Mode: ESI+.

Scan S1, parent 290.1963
strong (>30%): 97.0649 [C6H9O+] 99.0805 [C6H11O+] 113.0599 [C6H9O2+] 115.0756 [C6H11O2+]
medium (5-30%): 73.0651 [C4H9O+] 85.0285 [C4H5O2+] 85.0649 [C5H9O+] 95.0856 [C7H11+] 99.0442 [C5H7O2+] 101.0598 [C5H9O2+] 109.0650 [C7H9O+] 109.1014 [C8H13+] 111.0807 [C7H11O+] 121.1014 123.0807 123.1171 [C9H15+] 125.0964 [C8H13O+] 255.1591 [C14H23O4+ loss of H2O + NH3]
Call: The ion is C14H28NO5+. Eluted at 3.3 min.

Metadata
Organism: Mus musculus
MS platform: Q Exactive
Treatment: mono-colonized with Prevotella copri
Material: feces
Project: Mono-Colonized GF Reporter Mice
MassIVE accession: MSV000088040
